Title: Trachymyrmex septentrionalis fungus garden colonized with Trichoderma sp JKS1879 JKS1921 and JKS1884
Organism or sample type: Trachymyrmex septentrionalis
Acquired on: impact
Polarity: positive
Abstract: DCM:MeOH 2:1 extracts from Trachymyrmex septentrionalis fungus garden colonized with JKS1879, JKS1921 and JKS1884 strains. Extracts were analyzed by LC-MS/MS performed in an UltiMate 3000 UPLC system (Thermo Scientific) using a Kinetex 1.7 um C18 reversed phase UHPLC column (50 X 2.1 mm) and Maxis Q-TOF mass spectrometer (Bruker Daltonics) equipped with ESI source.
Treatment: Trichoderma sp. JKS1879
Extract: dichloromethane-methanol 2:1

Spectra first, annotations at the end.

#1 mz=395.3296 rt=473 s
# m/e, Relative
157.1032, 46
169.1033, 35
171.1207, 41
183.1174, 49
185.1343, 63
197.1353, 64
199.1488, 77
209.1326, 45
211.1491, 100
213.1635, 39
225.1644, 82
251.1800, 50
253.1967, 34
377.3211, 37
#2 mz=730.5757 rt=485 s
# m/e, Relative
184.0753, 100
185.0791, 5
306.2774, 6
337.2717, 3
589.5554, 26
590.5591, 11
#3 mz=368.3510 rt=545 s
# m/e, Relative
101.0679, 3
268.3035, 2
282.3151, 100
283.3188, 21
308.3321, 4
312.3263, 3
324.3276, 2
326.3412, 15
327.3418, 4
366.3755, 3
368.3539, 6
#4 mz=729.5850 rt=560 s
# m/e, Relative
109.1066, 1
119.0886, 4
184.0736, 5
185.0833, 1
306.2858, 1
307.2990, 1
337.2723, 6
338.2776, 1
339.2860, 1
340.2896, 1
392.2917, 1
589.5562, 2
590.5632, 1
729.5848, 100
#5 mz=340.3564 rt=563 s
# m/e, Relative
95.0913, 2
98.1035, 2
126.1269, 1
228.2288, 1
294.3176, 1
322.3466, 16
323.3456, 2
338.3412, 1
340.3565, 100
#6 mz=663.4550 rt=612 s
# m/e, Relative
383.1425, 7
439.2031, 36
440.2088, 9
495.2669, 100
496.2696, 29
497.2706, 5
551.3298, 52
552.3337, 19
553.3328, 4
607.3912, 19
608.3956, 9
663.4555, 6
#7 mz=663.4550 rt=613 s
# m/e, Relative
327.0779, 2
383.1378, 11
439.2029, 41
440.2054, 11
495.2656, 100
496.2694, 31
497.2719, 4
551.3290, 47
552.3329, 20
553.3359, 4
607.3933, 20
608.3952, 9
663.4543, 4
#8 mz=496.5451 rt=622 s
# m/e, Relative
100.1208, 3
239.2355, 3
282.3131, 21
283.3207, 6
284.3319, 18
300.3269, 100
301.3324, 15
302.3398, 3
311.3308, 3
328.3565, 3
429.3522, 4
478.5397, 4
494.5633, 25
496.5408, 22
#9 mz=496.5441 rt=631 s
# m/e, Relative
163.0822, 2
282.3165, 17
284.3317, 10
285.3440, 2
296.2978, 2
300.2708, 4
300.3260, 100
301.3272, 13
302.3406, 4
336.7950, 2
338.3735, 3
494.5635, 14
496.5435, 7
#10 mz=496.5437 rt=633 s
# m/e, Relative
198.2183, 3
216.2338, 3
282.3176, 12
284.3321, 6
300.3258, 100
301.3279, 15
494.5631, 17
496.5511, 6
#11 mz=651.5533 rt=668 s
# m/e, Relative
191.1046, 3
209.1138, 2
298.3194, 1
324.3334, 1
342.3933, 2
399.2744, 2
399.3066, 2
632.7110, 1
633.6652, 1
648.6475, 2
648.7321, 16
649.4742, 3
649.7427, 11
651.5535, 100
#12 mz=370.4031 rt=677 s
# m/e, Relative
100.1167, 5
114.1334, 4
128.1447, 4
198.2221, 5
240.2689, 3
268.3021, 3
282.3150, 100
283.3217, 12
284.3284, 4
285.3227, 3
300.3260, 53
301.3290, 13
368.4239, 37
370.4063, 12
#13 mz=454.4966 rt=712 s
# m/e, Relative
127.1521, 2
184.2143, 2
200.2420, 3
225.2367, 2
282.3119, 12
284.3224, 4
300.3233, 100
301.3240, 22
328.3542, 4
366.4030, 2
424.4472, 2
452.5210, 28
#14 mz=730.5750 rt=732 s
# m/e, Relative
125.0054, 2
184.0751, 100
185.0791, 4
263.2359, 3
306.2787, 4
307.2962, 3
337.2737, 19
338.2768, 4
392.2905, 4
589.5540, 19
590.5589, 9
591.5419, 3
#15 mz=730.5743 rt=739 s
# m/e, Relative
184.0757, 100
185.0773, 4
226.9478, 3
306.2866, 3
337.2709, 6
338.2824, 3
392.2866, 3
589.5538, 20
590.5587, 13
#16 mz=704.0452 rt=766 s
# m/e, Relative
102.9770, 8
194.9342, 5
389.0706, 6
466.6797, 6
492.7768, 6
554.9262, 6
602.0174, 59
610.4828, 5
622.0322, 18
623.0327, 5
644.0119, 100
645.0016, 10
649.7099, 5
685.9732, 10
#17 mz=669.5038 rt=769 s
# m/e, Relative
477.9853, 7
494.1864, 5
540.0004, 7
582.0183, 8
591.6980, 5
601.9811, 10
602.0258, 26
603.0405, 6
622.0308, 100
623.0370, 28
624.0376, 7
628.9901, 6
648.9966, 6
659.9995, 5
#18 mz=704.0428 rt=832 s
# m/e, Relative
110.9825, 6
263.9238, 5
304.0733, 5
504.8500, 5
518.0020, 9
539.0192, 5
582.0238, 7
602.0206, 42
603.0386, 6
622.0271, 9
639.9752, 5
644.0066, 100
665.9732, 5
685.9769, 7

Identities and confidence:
1 (395.3296): Ion formula C28H43O+; adduct and structure open. Likely class: Steroids and steroid derivatives.
Peaks:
157.1032 C12H13+
169.1033 C13H13+
183.1174 C14H15+
185.1343 C14H17+
199.1488 C15H19+
209.1326 C16H17+
211.1491 C16H19+
213.1635 C16H21+
225.1644 C17H21+
251.1800 C19H23+
253.1967 C19H25+
377.3211 C28H41+ loss of H2O
2 (730.5757): Ion formula C41H81NO7P+; adduct and structure open. Likely class: Glycerophospholipids.
Peaks:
589.5554 C39H73O3+
3 (368.3510): Ion formula C23H46NO2+; adduct and structure open.
Peaks:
282.3151 C19H40N+ loss of C4H6O2
326.3412 C21H44NO+ loss of C2H2O
368.3539 precursor
4 (729.5850): Lipid: SM 36:2;O2 (C41H81N2O6P, [M+H]+). Only the total of carbons and double bonds is known.
Peaks:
184.0736 C5H15NO4P+
307.2990 C21H39O+
392.2917 C20H43NO4P+
590.5632 C35H77NO3P+
5 (340.3564): C22H46NO+; most likely C22H45NO as [M+H]+. No structure assigned.
Structure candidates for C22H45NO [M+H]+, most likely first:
2-[[(Z)-icos-11-enyl]amino]ethanol, CCCCCCCCC=CCCCCCCCCCCNCCO: 0.28
3-(nonadec-1-enylamino)propan-1-ol, CCCCCCCCCCCCCCCCCC=CNCCCO: 0.06
CCCCCCCCCCCCCCCCC1CCC(O)C(C)N1 (in silico): 0.03
other: 0.63
Peaks:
322.3466 C22H44N+ loss of H2O
340.3565 precursor
6 (663.4550): [M+H]+, C42H63O4P, O=P(Oc1ccc(C(C)(C)C)cc1C(C)(C)C)(Oc1ccc(C(C)(C)C)cc1C(C)(C)C)Oc1ccc(C(C)(C)C)cc1C(C)(C)C, Tris(2,4-di-tert-butylphenyl)phosphate [level 2]. Belongs to Organic acids and derivatives > Organic phosphoric acids and derivatives.
Peaks:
383.1425 C22H24O4P+
439.2031 C26H32O4P+
495.2669 C30H40O4P+
551.3298 C34H48O4P+
607.3912 C38H56O4P+ loss of C4H8
663.4555 precursor
7 (663.4550): Tris(2,4-di-tert-butylphenyl)phosphate, C42H63O4P, [M+H]+, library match (level 2). SMILES CC(C)(C)c1ccc(OP(=O)(Oc2ccc(C(C)(C)C)cc2C(C)(C)C)Oc2ccc(C(C)(C)C)cc2C(C)(C)C)c(C(C)(C)C)c1. (Organic acids and derivatives > Organic phosphoric acids and derivatives).
Peaks:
327.0779 C18H16O4P+
439.2029 C26H32O4P+
495.2656 C30H40O4P+
551.3290 C34H48O4P+
607.3933 C38H56O4P+ loss of C4H8
663.4543 precursor
8 (496.5451): Ion formula C33H70NO+; adduct and structure open.
Peaks:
284.3319 C19H42N+
300.3269 C19H42NO+
9 (496.5441): Ion formula C33H70NO+; adduct and structure open.
Peaks:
282.3165 C19H40N+
284.3317 C19H42N+
300.3260 C19H42NO+
496.5435 precursor
10 (496.5437): Ion formula C33H70NO+; adduct and structure open.
Peaks:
282.3176 C19H40N+
284.3321 C19H42N+
300.3258 C19H42NO+
496.5511 precursor
11 (651.5533): Not annotated.
12 (370.4031): Ion formula C24H52NO+; adduct and structure open. Likely class: Organonitrogen compounds.
Peaks:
198.2221 C13H28N+
282.3150 C19H40N+ loss of C5H12O
300.3260 C19H42NO+ loss of C5H10
370.4063 precursor
13 (454.4966): Unassigned.
14 (730.5750): Ion formula C41H81NO7P+; adduct and structure open. Likely class: Glycerophospholipids.
Peaks:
184.0751 C5H15NO4P+
337.2737 C21H37O3+
15 (730.5743): Ion formula C41H81NO7P+; adduct and structure open. Likely class: Glycerophospholipids.
16 (704.0452): Formula C19H21ClF3N3O20 ([M+H]+), rings plus double bonds: 9. No structure assigned.
Peaks:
102.9770 CH2ClF2O+
645.0016 C18H17ClF3O20+ loss of CH5N3
17 (669.5038): Not annotated.
18 (704.0428): C19H22ClF3N3O20+ fits the precursor and fragments; [M+H]+ of C19H21ClF3N3O20. Structure not assigned.
Peaks:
110.9825 C3H2ClF2+
644.0066 C16H17ClF2N3O20+ loss of C3H5F
